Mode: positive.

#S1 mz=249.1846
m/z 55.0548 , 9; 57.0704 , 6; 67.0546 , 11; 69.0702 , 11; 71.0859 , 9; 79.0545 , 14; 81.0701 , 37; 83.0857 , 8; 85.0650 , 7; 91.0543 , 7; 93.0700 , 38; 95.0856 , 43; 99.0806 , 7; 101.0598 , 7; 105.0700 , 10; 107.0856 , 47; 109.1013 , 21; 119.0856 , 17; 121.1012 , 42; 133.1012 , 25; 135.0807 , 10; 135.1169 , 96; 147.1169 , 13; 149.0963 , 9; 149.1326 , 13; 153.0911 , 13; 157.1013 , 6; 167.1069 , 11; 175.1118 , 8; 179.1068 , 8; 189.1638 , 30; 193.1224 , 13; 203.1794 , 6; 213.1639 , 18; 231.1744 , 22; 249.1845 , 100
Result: Ion formula C16H25O2+; adduct and structure open. It comes off at 5.4 min.
Peak assignments: 55.0548 C4H7+ loss of C12H18O2; 57.0704 C4H9+ loss of C12H16O2; 67.0546 C5H7+ loss of C11H18O2; 69.0702 C5H9+ loss of C11H16O2; 71.0859 C5H11+ loss of C11H14O2; 79.0545 C6H7+ loss of C10H18O2; 81.0701 C6H9+ loss of C10H16O2; 83.0857 C6H11+ loss of C10H14O2; 85.0650 C5H9O+ loss of C11H16O; 91.0543 C7H7+ loss of C9H18O2; 93.0700 C7H9+ loss of C9H16O2; 95.0856 C7H11+ loss of C9H14O2; 99.0806 C6H11O+ loss of C10H14O; 101.0598 C5H9O2+ loss of C11H16; 105.0700 C8H9+ loss of C8H16O2; 107.0856 C8H11+ loss of C8H14O2; 109.1013 C8H13+ loss of C8H12O2; 119.0856 C9H11+ loss of C7H14O2; 135.0807 C9H11O+ loss of C7H14O; 147.1169 C11H15+ loss of C5H10O2; 149.0963 C10H13O+ loss of C6H12O; 149.1326 C11H17+ loss of C5H8O2; 153.0911 C9H13O2+ loss of C7H12; 167.1069 C10H15O2+ loss of C6H10; 175.1118 C12H15O+ loss of C4H10O; 179.1068 C11H15O2+ loss of C5H10; 189.1638 C14H21+ loss of C2H4O2; 193.1224 C12H17O2+ loss of C4H8; 203.1794 C15H23+ loss of CH2O2; 213.1639 C16H21+ loss of 2 H2O; 231.1744 C16H23O+ loss of H2O; 249.1845 precursor

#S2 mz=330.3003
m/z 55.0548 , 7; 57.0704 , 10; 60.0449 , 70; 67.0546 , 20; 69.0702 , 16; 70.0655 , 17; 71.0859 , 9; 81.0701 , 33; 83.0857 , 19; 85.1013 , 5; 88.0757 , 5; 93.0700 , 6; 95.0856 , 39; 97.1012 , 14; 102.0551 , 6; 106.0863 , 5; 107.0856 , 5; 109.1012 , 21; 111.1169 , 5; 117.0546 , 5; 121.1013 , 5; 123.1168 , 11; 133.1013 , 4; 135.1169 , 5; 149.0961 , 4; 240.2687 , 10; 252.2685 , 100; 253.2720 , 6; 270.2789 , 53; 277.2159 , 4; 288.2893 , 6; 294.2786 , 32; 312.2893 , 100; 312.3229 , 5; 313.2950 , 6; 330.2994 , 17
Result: Ion C19H40NO3+, likely [M+H]+ of C19H39NO3; structure open. Class: Sphingolipids. It comes off at 5.3 min.
Peak assignments: 55.0548 C4H7+; 57.0704 C4H9+; 60.0449 C2H6NO+; 67.0546 C5H7+; 69.0702 C5H9+; 70.0655 C4H8N+; 71.0859 C5H11+; 81.0701 C6H9+; 83.0857 C6H11+; 85.1013 C6H13+; 88.0757 C4H10NO+; 93.0700 C7H9+; 95.0856 C7H11+; 97.1012 C7H13+; 102.0551 C4H8NO2+; 106.0863 C4H12NO2+; 107.0856 C8H11+; 109.1012 C8H13+; 111.1169 C8H15+; 117.0546 C5H9O3+; 123.1168 C9H15+; 240.2687 C16H34N+ loss of C3H6O3; 252.2685 C17H34N+ loss of C2H6O3; 270.2789 C17H36NO+ loss of C2H4O2; 288.2893 C17H38NO2+ loss of C2H2O; 294.2786 C19H36NO+ loss of 2 H2O; 312.2893 C19H38NO2+ loss of H2O; 330.2994 precursor

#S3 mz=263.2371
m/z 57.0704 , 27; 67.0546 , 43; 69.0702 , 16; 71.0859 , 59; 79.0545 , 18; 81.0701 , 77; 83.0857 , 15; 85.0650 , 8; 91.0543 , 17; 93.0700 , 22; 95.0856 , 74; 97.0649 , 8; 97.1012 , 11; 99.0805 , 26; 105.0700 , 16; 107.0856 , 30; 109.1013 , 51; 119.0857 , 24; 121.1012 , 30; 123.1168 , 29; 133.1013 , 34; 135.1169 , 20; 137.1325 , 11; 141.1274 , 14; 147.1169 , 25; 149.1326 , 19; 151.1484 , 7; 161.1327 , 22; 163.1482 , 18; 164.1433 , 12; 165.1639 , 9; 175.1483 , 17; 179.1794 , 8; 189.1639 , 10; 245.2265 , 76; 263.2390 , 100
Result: Ion formula C18H31O+; adduct and structure open. It comes off at 5.5 min.
Peak assignments: 57.0704 C4H9+; 67.0546 C5H7+ loss of C13H24O; 69.0702 C5H9+ loss of C13H22O; 71.0859 C5H11+ loss of C13H20O; 79.0545 C6H7+ loss of C12H24O; 81.0701 C6H9+ loss of C12H22O; 83.0857 C6H11+ loss of C12H20O; 85.0650 C5H9O+ loss of C13H22; 91.0543 C7H7+ loss of C11H24O; 93.0700 C7H9+ loss of C11H22O; 95.0856 C7H11+ loss of C11H20O; 97.0649 C6H9O+ loss of C12H22; 97.1012 C7H13+ loss of C11H18O; 99.0805 C6H11O+ loss of C12H20; 105.0700 C8H9+ loss of C10H22O; 107.0856 C8H11+ loss of C10H20O; 109.1013 C8H13+ loss of C10H18O; 119.0857 C9H11+ loss of C9H20O; 123.1168 C9H15+ loss of C9H16O; 137.1325 C10H17+ loss of C8H14O; 141.1274 C9H17O+ loss of C9H14; 147.1169 C11H15+ loss of C7H16O; 149.1326 C11H17+ loss of C7H14O; 151.1484 C11H19+ loss of C7H12O; 161.1327 C12H17+ loss of C6H14O; 163.1482 C12H19+ loss of C6H12O; 165.1639 C12H21+ loss of C6H10O; 175.1483 C13H19+ loss of C5H12O; 179.1794 C13H23+ loss of C5H8O; 189.1639 C14H21+ loss of C4H10O; 245.2265 C18H29+ loss of H2O; 263.2390 precursor

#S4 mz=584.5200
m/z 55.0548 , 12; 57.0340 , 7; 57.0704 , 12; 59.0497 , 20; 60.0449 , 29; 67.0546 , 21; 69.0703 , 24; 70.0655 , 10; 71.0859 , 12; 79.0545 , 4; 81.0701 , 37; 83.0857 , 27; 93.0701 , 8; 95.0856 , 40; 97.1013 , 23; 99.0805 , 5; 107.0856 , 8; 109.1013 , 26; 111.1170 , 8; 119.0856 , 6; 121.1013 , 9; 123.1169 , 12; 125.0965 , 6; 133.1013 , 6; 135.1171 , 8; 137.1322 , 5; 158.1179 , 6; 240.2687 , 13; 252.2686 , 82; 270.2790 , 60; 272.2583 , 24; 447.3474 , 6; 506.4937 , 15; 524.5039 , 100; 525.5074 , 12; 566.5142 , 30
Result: Ion C35H70NO5+, likely [M+H]+ of C35H69NO5; structure open. It comes off at 5.4 min.
Peak assignments: 55.0548 C4H7+; 57.0340 C3H5O+; 57.0704 C4H9+; 59.0497 C3H7O+; 60.0449 C2H6NO+; 67.0546 C5H7+; 69.0703 C5H9+; 70.0655 C4H8N+; 71.0859 C5H11+; 79.0545 C6H7+; 81.0701 C6H9+; 83.0857 C6H11+; 93.0701 C7H9+; 95.0856 C7H11+; 97.1013 C7H13+; 99.0805 C6H11O+; 107.0856 C8H11+; 109.1013 C8H13+; 111.1170 C8H15+; 119.0856 C9H11+; 123.1169 C9H15+; 137.1322 C10H17+; 158.1179 C8H16NO2+; 240.2687 C16H34N+; 252.2686 C17H34N+; 270.2790 C17H36NO+; 272.2583 C16H34NO2+; 506.4937 C33H64NO2+ loss of C2H6O3; 524.5039 C33H66NO3+ loss of C2H4O2; 566.5142 C35H68NO4+ loss of H2O

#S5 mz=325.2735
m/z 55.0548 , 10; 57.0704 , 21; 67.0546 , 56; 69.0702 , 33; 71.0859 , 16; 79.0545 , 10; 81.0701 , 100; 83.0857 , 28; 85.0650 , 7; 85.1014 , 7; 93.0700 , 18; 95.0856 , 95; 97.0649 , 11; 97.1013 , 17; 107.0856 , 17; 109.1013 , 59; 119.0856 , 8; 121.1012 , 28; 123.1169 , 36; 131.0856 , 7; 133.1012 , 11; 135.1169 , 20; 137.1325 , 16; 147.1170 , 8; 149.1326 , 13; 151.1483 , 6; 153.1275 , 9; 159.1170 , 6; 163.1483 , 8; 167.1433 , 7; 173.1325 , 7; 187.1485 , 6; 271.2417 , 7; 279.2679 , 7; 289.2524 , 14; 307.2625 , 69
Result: Level 3: related to the [M+H-H2O]+ ion of 8-hydroxy-8-(3-octyloxiran-2-yl)octanoic acid, CCCCCCCCC1OC1C(O)CCCCCCC(=O)O, with +C2H4 (+28.0313 Da). That gives C20H37O3+. Likely change: C2H4 more (chain two carbons longer, or two methyls). It comes off at 5.5 min.
Peak assignments: 55.0548 C4H7+; 57.0704 C4H9+; 67.0546 C5H7+; 69.0702 C5H9+; 71.0859 C5H11+; 79.0545 C6H7+; 81.0701 C6H9+; 83.0857 C6H11+; 85.0650 C5H9O+; 85.1014 C6H13+; 93.0700 C7H9+; 95.0856 C7H11+; 97.0649 C6H9O+; 97.1013 C7H13+; 107.0856 C8H11+; 109.1013 C8H13+; 119.0856 C9H11+; 123.1169 C9H15+; 131.0856 C10H11+ loss of C10H26O3; 137.1325 C10H17+ loss of C10H20O3; 147.1170 C11H15+ loss of C9H22O3; 149.1326 C11H17+ loss of C9H20O3; 151.1483 C11H19+ loss of C9H18O3; 153.1275 C10H17O+ loss of C10H20O2; 159.1170 C12H15+ loss of C8H22O3; 163.1483 C12H19+ loss of C8H18O3; 173.1325 C13H17+ loss of C7H20O3; 271.2417 C20H31+ loss of 3 H2O; 279.2679 C19H35O+ loss of CH2O2; 289.2524 C20H33O+ loss of 2 H2O; 307.2625 C20H35O2+ loss of H2O

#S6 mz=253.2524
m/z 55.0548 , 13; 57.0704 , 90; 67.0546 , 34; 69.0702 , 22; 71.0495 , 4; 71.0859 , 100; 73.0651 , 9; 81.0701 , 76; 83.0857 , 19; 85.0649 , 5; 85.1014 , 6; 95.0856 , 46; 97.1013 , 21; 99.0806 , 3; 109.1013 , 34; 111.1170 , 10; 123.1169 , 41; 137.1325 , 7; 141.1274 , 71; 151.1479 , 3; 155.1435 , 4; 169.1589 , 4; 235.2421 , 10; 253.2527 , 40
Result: Ion formula C17H33O+; adduct and structure open. It comes off at 5.5 min.
Peak assignments: 55.0548 C4H7+ loss of C13H26O; 57.0704 C4H9+ loss of C13H24O; 67.0546 C5H7+ loss of C12H26O; 69.0702 C5H9+ loss of C12H24O; 71.0495 C4H7O+ loss of C13H26; 71.0859 C5H11+ loss of C12H22O; 73.0651 C4H9O+ loss of C13H24; 81.0701 C6H9+ loss of C11H24O; 83.0857 C6H11+ loss of C11H22O; 85.0649 C5H9O+ loss of C12H24; 85.1014 C6H13+ loss of C11H20O; 95.0856 C7H11+ loss of C10H22O; 97.1013 C7H13+ loss of C10H20O; 109.1013 C8H13+ loss of C9H20O; 111.1170 C8H15+ loss of C9H18O; 123.1169 C9H15+ loss of C8H18O; 137.1325 C10H17+ loss of C7H16O; 141.1274 C9H17O+ loss of C8H16; 169.1589 C11H21O+ loss of C6H12; 235.2421 C17H31+ loss of H2O; 253.2527 precursor

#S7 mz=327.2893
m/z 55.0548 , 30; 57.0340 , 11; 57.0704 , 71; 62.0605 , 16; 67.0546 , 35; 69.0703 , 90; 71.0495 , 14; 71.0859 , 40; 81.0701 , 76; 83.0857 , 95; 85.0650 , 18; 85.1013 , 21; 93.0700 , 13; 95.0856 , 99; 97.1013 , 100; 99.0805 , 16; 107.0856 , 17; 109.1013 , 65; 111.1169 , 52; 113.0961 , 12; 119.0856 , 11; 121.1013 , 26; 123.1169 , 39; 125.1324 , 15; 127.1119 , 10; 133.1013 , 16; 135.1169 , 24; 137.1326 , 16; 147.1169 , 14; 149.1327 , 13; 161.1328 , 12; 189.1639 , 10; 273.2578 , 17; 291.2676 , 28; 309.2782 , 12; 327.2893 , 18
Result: Ion formula C20H39O3+; adduct and structure open. It comes off at 5.6 min.
Peak assignments: 55.0548 C4H7+; 57.0340 C3H5O+; 57.0704 C4H9+; 67.0546 C5H7+; 69.0703 C5H9+; 71.0495 C4H7O+; 71.0859 C5H11+; 81.0701 C6H9+; 83.0857 C6H11+; 85.0650 C5H9O+; 85.1013 C6H13+; 93.0700 C7H9+; 95.0856 C7H11+; 97.1013 C7H13+; 99.0805 C6H11O+; 107.0856 C8H11+; 109.1013 C8H13+; 111.1169 C8H15+; 113.0961 C7H13O+; 119.0856 C9H11+; 123.1169 C9H15+; 125.1324 C9H17+; 127.1119 C8H15O+; 137.1326 C10H17+ loss of C10H22O3; 147.1169 C11H15+ loss of C9H24O3; 149.1327 C11H17+ loss of C9H22O3; 161.1328 C12H17+ loss of C8H22O3; 273.2578 C20H33+ loss of 3 H2O; 291.2676 C20H35O+ loss of 2 H2O; 309.2782 C20H37O2+ loss of H2O; 327.2893 precursor

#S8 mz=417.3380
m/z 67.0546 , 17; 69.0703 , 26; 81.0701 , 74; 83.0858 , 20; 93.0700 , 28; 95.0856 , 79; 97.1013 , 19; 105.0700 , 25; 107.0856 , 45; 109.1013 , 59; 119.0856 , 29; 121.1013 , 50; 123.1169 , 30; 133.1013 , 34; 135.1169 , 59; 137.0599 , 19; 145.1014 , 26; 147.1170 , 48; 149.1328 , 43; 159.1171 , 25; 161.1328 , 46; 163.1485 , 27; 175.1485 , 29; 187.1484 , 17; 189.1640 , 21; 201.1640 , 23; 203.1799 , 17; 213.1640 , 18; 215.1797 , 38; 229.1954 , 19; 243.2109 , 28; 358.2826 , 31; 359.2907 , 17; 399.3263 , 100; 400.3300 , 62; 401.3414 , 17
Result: Ion formula C27H45O3+; adduct and structure open. Class: Steroids and steroid derivatives. It comes off at 5.4 min.
Peak assignments: 67.0546 C5H7+; 69.0703 C5H9+; 81.0701 C6H9+; 83.0858 C6H11+; 93.0700 C7H9+; 95.0856 C7H11+; 97.1013 C7H13+; 105.0700 C8H9+; 107.0856 C8H11+; 109.1013 C8H13+; 119.0856 C9H11+; 123.1169 C9H15+; 137.0599 C8H9O2+; 145.1014 C11H13+; 147.1170 C11H15+; 149.1328 C11H17+; 159.1171 C12H15+; 161.1328 C12H17+; 163.1485 C12H19+; 175.1485 C13H19+; 187.1484 C14H19+; 189.1640 C14H21+; 201.1640 C15H21+; 203.1799 C15H23+; 213.1640 C16H21+; 215.1797 C16H23+; 229.1954 C17H25+ loss of C10H20O3; 243.2109 C18H27+ loss of C9H18O3; 399.3263 C27H43O2+ loss of H2O
Structure candidates, most likely first: 3beta,7beta-Dihydroxy-5beta-cholestan-26-oic acid, CC(CCCC(C)C1CCC2C3C(O)CC4CC(O)CCC4(C)C3CCC12C)C(=O)O as [M+H-H2O]+, p=15%; 3beta,12alpha-Dihydroxy-5beta-cholestan-26-oic acid, CC(CCCC(C)C1CCC2C3CCC4CC(O)CCC4(C)C3CC(O)C12C)C(=O)O as [M+H-H2O]+, p=5%; 3-hydroxy-5-cholestenoic acid, CC(CCCC(C)C1CCC2C3CC=C4CC(O)CCC4(C)C3CCC12C)C(=O)O as [M+H]+, p=4%; none of these, p=76%

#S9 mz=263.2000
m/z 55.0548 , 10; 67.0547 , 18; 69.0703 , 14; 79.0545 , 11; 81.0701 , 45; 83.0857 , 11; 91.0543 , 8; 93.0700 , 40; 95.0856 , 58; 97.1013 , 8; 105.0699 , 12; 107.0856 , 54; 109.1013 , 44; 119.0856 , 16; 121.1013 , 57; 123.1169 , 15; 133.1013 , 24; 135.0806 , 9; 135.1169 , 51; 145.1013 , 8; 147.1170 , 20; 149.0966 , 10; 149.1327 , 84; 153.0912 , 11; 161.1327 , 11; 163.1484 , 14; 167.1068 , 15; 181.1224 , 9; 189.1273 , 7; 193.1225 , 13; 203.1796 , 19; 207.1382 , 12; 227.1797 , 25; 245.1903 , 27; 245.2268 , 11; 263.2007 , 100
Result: Ion formula C17H27O2+; adduct and structure open. It comes off at 5.4 min.
Peak assignments: 55.0548 C4H7+; 67.0547 C5H7+ loss of C12H20O2; 69.0703 C5H9+ loss of C12H18O2; 79.0545 C6H7+ loss of C11H20O2; 81.0701 C6H9+ loss of C11H18O2; 83.0857 C6H11+ loss of C11H16O2; 91.0543 C7H7+ loss of C10H20O2; 93.0700 C7H9+ loss of C10H18O2; 95.0856 C7H11+ loss of C10H16O2; 97.1013 C7H13+ loss of C10H14O2; 105.0699 C8H9+ loss of C9H18O2; 107.0856 C8H11+ loss of C9H16O2; 109.1013 C8H13+ loss of C9H14O2; 119.0856 C9H11+ loss of C8H16O2; 123.1169 C9H15+ loss of C8H12O2; 135.0806 C9H11O+ loss of C8H16O; 145.1013 C11H13+ loss of C6H14O2; 147.1170 C11H15+ loss of C6H12O2; 149.0966 C10H13O+ loss of C7H14O; 149.1327 C11H17+ loss of C6H10O2; 153.0912 C9H13O2+ loss of C8H14; 161.1327 C12H17+ loss of C5H10O2; 163.1484 C12H19+ loss of C5H8O2; 167.1068 C10H15O2+ loss of C7H12; 181.1224 C11H17O2+ loss of C6H10; 189.1273 C13H17O+ loss of C4H10O; 193.1225 C12H17O2+ loss of C5H10; 203.1796 C15H23+ loss of C2H4O2; 207.1382 C13H19O2+ loss of C4H8; 227.1797 C17H23+ loss of 2 H2O; 245.1903 C17H25O+ loss of H2O; 263.2007 precursor

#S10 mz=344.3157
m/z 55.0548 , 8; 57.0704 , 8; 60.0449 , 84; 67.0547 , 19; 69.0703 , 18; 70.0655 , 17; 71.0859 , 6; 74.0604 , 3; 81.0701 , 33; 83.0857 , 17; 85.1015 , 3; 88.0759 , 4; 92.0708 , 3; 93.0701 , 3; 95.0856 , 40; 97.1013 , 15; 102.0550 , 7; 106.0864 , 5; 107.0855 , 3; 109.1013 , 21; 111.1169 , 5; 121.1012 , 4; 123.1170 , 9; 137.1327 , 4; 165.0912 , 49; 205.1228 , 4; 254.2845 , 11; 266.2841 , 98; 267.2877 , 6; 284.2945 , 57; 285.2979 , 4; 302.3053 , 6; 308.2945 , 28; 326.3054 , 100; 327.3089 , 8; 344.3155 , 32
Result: Lipid Cer 20:0;O2 (C20H41NO3, [M+H]+); chains and positions are not fixed. It comes off at 5.5 min.
Peak assignments: 55.0548 C4H7+; 57.0704 C4H9+; 60.0449 C2H6NO+; 67.0547 C5H7+; 69.0703 C5H9+; 70.0655 C4H8N+; 71.0859 C5H11+; 81.0701 C6H9+; 83.0857 C6H11+; 95.0856 C7H11+; 97.1013 C7H13+; 102.0550 C4H8NO2+; 106.0864 C4H12NO2+; 109.1013 C8H13+; 111.1169 C8H15+; 123.1170 C9H15+; 254.2845 C17H36N+ loss of C3H6O3; 266.2841 C18H36N+ loss of C2H6O3; 284.2945 C18H38NO+ loss of C2H4O2; 302.3053 C18H40NO2+ loss of C2H2O; 308.2945 C20H38NO+ loss of 2 H2O; 326.3054 C20H40NO2+ loss of H2O; 344.3155 precursor

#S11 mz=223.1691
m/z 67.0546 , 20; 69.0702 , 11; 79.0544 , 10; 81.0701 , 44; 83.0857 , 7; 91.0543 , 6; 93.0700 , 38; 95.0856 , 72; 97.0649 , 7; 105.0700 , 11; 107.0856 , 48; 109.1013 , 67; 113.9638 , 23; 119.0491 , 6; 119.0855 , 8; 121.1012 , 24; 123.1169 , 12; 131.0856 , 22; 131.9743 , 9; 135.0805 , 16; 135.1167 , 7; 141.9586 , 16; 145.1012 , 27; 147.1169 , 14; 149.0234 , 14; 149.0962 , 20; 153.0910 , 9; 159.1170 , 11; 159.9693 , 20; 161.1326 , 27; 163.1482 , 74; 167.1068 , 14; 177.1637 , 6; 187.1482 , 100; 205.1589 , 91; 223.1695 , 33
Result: Ion formula C14H23O2+; adduct and structure open. It comes off at 5.4 min.
Peak assignments: 67.0546 C5H7+ loss of C9H16O2; 69.0702 C5H9+ loss of C9H14O2; 79.0544 C6H7+ loss of C8H16O2; 81.0701 C6H9+ loss of C8H14O2; 83.0857 C6H11+ loss of C8H12O2; 91.0543 C7H7+ loss of C7H16O2; 93.0700 C7H9+ loss of C7H14O2; 95.0856 C7H11+ loss of C7H12O2; 97.0649 C6H9O+ loss of C8H14O; 105.0700 C8H9+ loss of C6H14O2; 107.0856 C8H11+ loss of C6H12O2; 109.1013 C8H13+ loss of C6H10O2; 119.0491 C8H7O+ loss of C6H16O; 119.0855 C9H11+ loss of C5H12O2; 123.1169 C9H15+ loss of C5H8O2; 135.0805 C9H11O+ loss of C5H12O; 145.1012 C11H13+ loss of C3H10O2; 147.1169 C11H15+ loss of C3H8O2; 149.0962 C10H13O+ loss of C4H10O; 153.0910 C9H13O2+ loss of C5H10; 159.1170 C12H15+ loss of C2H8O2; 161.1326 C12H17+ loss of C2H6O2; 163.1482 C12H19+ loss of C2H4O2; 167.1068 C10H15O2+ loss of C4H8; 177.1637 C13H21+ loss of CH2O2; 187.1482 C14H19+ loss of 2 H2O; 205.1589 C14H21O+ loss of H2O; 223.1695 precursor

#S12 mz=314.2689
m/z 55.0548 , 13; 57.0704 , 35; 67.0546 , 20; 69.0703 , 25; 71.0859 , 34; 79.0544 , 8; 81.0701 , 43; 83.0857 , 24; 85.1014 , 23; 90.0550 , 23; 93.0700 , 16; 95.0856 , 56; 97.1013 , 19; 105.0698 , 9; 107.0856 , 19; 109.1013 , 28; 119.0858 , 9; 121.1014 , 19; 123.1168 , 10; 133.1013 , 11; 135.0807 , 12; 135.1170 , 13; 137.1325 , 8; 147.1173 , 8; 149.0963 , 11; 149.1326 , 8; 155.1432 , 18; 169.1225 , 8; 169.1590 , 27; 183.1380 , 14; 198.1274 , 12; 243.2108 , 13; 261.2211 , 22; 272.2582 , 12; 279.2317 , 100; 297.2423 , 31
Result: Ion formula C18H36NO3+; adduct and structure open. It comes off at 5.5 min.
Peak assignments: 55.0548 C4H7+; 57.0704 C4H9+; 67.0546 C5H7+; 69.0703 C5H9+; 71.0859 C5H11+; 79.0544 C6H7+; 81.0701 C6H9+; 83.0857 C6H11+; 85.1014 C6H13+; 93.0700 C7H9+; 95.0856 C7H11+; 97.1013 C7H13+; 105.0698 C8H9+; 107.0856 C8H11+; 109.1013 C8H13+; 119.0858 C9H11+ loss of C9H25NO3; 123.1168 C9H15+ loss of C9H21NO3; 135.0807 C9H11O+ loss of C9H25NO2; 137.1325 C10H17+ loss of C8H19NO3; 147.1173 C11H15+ loss of C7H21NO3; 149.0963 C10H13O+ loss of C8H23NO2; 149.1326 C11H17+ loss of C7H19NO3; 155.1432 C10H19O+ loss of C8H17NO2; 169.1225 C10H17O2+ loss of C8H19NO; 169.1590 C11H21O+ loss of C7H15NO2; 183.1380 C11H19O2+ loss of C7H17NO; 243.2108 C18H27+ loss of H9NO3; 261.2211 C18H29O+ loss of 2 H2O + NH3; 272.2582 C16H34NO2+ loss of C2H2O; 279.2317 C18H31O2+ loss of H2O + NH3; 297.2423 C18H33O3+ loss of NH3

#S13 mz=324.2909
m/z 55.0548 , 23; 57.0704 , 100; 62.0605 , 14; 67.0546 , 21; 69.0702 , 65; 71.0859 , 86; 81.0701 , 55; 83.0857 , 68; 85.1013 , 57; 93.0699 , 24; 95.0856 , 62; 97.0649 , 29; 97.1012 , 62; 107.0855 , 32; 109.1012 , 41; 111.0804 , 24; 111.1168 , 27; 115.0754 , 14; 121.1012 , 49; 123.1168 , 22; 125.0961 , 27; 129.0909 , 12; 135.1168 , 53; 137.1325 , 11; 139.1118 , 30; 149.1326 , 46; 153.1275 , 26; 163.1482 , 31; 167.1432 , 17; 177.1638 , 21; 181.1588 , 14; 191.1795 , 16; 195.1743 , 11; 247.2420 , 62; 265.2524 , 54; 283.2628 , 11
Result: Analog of FA 18:1 amide; mass difference +42.0106, +C2H2O. So [M+H]+ of C20H37NO2. Likely change: an acetyl group added. The scaffold is a hypothesis. It comes off at 5.4 min.
Peak assignments: 55.0548 C4H7+; 57.0704 C4H9+; 67.0546 C5H7+; 69.0702 C5H9+; 71.0859 C5H11+; 81.0701 C6H9+; 83.0857 C6H11+; 85.1013 C6H13+; 93.0699 C7H9+; 95.0856 C7H11+; 97.0649 C6H9O+; 97.1012 C7H13+; 107.0855 C8H11+; 109.1012 C8H13+; 111.0804 C7H11O+; 111.1168 C8H15+; 123.1168 C9H15+; 137.1325 C10H17+ loss of C10H21NO2; 139.1118 C9H15O+ loss of C11H23NO; 149.1326 C11H17+ loss of C9H21NO2; 153.1275 C10H17O+ loss of C10H21NO; 163.1482 C12H19+ loss of C8H19NO2; 167.1432 C11H19O+ loss of C9H19NO; 177.1638 C13H21+ loss of C7H17NO2; 191.1795 C14H23+ loss of C6H15NO2; 195.1743 C13H23O+ loss of C7H15NO; 247.2420 C18H31+ loss of C2H7NO2; 265.2524 C18H33O+ loss of C2H5NO

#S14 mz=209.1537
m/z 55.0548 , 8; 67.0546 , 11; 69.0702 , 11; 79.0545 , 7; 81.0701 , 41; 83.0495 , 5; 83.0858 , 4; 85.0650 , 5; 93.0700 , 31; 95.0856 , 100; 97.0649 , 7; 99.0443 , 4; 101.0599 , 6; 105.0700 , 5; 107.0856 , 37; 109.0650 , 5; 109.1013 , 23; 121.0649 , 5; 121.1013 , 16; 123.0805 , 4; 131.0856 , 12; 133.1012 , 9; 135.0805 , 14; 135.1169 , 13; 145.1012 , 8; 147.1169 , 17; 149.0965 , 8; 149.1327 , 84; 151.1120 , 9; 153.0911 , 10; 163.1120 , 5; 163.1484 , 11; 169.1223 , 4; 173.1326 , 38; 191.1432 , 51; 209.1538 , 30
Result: Ion formula C13H21O2+; adduct and structure open. It comes off at 5.4 min.
Peak assignments: 55.0548 C4H7+ loss of C9H14O2; 67.0546 C5H7+ loss of C8H14O2; 69.0702 C5H9+ loss of C8H12O2; 79.0545 C6H7+ loss of C7H14O2; 81.0701 C6H9+ loss of C7H12O2; 83.0495 C5H7O+ loss of C8H14O; 83.0858 C6H11+ loss of C7H10O2; 85.0650 C5H9O+ loss of C8H12O; 93.0700 C7H9+ loss of C6H12O2; 95.0856 C7H11+ loss of C6H10O2; 97.0649 C6H9O+ loss of C7H12O; 99.0443 C5H7O2+ loss of C8H14; 101.0599 C5H9O2+ loss of C8H12; 105.0700 C8H9+ loss of C5H12O2; 107.0856 C8H11+ loss of C5H10O2; 109.0650 C7H9O+ loss of C6H12O; 109.1013 C8H13+ loss of C5H8O2; 121.0649 C8H9O+ loss of C5H12O; 123.0805 C8H11O+ loss of C5H10O; 131.0856 C10H11+ loss of C3H10O2; 135.0805 C9H11O+ loss of C4H10O; 145.1012 C11H13+ loss of C2H8O2; 147.1169 C11H15+ loss of C2H6O2; 149.0965 C10H13O+ loss of C3H8O; 149.1327 C11H17+ loss of C2H4O2; 151.1120 C10H15O+ loss of C3H6O; 153.0911 C9H13O2+ loss of C4H8; 163.1120 C11H15O+ loss of C2H6O; 163.1484 C12H19+ loss of CH2O2; 169.1223 C10H17O2+ loss of C3H4; 173.1326 C13H17+ loss of 2 H2O; 191.1432 C13H19O+ loss of H2O; 209.1538 precursor

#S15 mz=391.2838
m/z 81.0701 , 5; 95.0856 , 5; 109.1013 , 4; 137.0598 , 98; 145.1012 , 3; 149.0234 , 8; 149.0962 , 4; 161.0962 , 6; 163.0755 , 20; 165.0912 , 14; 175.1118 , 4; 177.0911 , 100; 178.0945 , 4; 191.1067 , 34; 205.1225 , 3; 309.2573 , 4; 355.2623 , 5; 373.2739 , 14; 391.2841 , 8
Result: Ion formula C24H39O4+; adduct and structure open. It comes off at 5.4 min.
Peak assignments: 81.0701 C6H9+; 95.0856 C7H11+; 137.0598 C8H9O2+; 149.0234 C8H5O3+; 161.0962 C11H13O+; 163.0755 C10H11O2+; 165.0912 C10H13O2+; 177.0911 C11H13O2+; 191.1067 C12H15O2+; 309.2573 C23H33+ loss of CH6O4; 355.2623 C24H35O2+ loss of 2 H2O; 373.2739 C24H37O3+ loss of H2O; 391.2841 precursor

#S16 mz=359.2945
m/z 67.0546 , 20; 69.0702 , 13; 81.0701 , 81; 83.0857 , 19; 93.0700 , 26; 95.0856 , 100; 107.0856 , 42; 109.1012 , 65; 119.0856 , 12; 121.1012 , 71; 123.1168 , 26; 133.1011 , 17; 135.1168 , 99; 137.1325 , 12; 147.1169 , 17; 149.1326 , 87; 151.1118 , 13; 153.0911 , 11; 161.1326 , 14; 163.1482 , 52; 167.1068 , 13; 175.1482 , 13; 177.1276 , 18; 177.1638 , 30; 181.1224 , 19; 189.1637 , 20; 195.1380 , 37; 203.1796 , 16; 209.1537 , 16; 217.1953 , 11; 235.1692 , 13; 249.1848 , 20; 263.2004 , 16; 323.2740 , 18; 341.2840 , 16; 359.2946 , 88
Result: Ion formula C24H39O2+; adduct and structure open. Class: Steroids and steroid derivatives. It comes off at 5.3 min.
Peak assignments: 67.0546 C5H7+; 69.0702 C5H9+; 81.0701 C6H9+; 83.0857 C6H11+; 93.0700 C7H9+; 95.0856 C7H11+; 107.0856 C8H11+; 109.1012 C8H13+; 119.0856 C9H11+; 123.1168 C9H15+; 137.1325 C10H17+; 147.1169 C11H15+; 149.1326 C11H17+; 151.1118 C10H15O+; 153.0911 C9H13O2+; 161.1326 C12H17+ loss of C12H22O2; 163.1482 C12H19+ loss of C12H20O2; 167.1068 C10H15O2+ loss of C14H24; 175.1482 C13H19+ loss of C11H20O2; 177.1276 C12H17O+ loss of C12H22O; 177.1638 C13H21+ loss of C11H18O2; 181.1224 C11H17O2+ loss of C13H22; 189.1637 C14H21+ loss of C10H18O2; 195.1380 C12H19O2+ loss of C12H20; 203.1796 C15H23+ loss of C9H16O2; 209.1537 C13H21O2+ loss of C11H18; 217.1953 C16H25+ loss of C8H14O2; 235.1692 C15H23O2+ loss of C9H16; 249.1848 C16H25O2+ loss of C8H14; 263.2004 C17H27O2+ loss of C7H12; 323.2740 C24H35+ loss of 2 H2O; 341.2840 C24H37O+ loss of H2O; 359.2946 precursor

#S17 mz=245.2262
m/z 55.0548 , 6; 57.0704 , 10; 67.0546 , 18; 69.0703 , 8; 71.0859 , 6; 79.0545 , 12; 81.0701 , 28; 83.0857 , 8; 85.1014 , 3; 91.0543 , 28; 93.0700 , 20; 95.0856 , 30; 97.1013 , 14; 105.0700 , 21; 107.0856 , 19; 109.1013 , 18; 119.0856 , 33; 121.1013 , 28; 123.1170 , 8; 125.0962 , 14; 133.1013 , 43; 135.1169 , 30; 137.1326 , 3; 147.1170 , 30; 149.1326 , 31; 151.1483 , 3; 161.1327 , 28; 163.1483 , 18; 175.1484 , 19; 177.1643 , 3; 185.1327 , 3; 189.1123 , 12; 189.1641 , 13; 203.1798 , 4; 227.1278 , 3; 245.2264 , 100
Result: Ion formula C18H29+; adduct and structure open. It comes off at 5.5 min.
Peak assignments: 55.0548 C4H7+ loss of C14H22; 57.0704 C4H9+ loss of C14H20; 67.0546 C5H7+ loss of C13H22; 69.0703 C5H9+ loss of C13H20; 71.0859 C5H11+ loss of C13H18; 79.0545 C6H7+ loss of C12H22; 81.0701 C6H9+ loss of C12H20; 83.0857 C6H11+ loss of C12H18; 85.1014 C6H13+ loss of C12H16; 91.0543 C7H7+ loss of C11H22; 93.0700 C7H9+ loss of C11H20; 95.0856 C7H11+ loss of C11H18; 97.1013 C7H13+ loss of C11H16; 105.0700 C8H9+ loss of C10H20; 107.0856 C8H11+ loss of C10H18; 109.1013 C8H13+ loss of C10H16; 119.0856 C9H11+ loss of C9H18; 123.1170 C9H15+ loss of C9H14; 137.1326 C10H17+ loss of C8H12; 147.1170 C11H15+ loss of C7H14; 149.1326 C11H17+ loss of C7H12; 151.1483 C11H19+ loss of C7H10; 161.1327 C12H17+ loss of C6H12; 163.1483 C12H19+ loss of C6H10; 175.1484 C13H19+ loss of C5H10; 177.1643 C13H21+ loss of C5H8; 189.1641 C14H21+ loss of C4H8; 203.1798 C15H23+ loss of C3H6; 245.2264 precursor

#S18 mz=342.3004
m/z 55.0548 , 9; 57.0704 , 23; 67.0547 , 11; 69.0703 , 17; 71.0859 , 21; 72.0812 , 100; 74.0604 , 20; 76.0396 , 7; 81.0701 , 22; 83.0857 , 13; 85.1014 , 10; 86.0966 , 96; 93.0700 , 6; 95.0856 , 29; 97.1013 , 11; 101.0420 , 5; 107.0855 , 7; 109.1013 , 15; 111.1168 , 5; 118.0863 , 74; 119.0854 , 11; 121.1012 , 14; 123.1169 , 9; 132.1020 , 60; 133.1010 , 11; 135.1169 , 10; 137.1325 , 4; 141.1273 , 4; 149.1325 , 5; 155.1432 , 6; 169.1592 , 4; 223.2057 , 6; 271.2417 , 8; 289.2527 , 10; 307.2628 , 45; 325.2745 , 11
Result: Ion formula C20H40NO3+; adduct and structure open. It comes off at 5.6 min.
Peak assignments: 55.0548 C4H7+; 57.0704 C4H9+; 67.0547 C5H7+; 69.0703 C5H9+; 71.0859 C5H11+; 72.0812 C4H10N+; 74.0604 C3H8NO+; 76.0396 C2H6NO2+; 81.0701 C6H9+; 83.0857 C6H11+; 85.1014 C6H13+; 86.0966 C5H12N+; 93.0700 C7H9+; 95.0856 C7H11+; 97.1013 C7H13+; 107.0855 C8H11+; 109.1013 C8H13+; 111.1168 C8H15+; 118.0863 C5H12NO2+; 119.0854 C9H11+; 123.1169 C9H15+; 132.1020 C6H14NO2+; 137.1325 C10H17+; 141.1273 C9H17O+; 149.1325 C11H17+ loss of C9H23NO3; 155.1432 C10H19O+ loss of C10H21NO2; 169.1592 C11H21O+ loss of C9H19NO2; 223.2057 C15H27O+ loss of C5H13NO2; 271.2417 C20H31+ loss of H9NO3; 289.2527 C20H33O+ loss of 2 H2O + NH3; 307.2628 C20H35O2+ loss of H2O + NH3; 325.2745 C20H37O3+ loss of NH3

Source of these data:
Organism: Homo sapiens
Instrument: Q Exactive
Study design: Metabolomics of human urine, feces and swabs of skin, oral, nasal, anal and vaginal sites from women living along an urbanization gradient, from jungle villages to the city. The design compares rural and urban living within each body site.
Sample metadata: extract: ethanol-water (9:1); clinical group: healthy; material: feces; method: C18 positive ESI, Q Exactive
Data set: Amerindians UrbanizationGradient
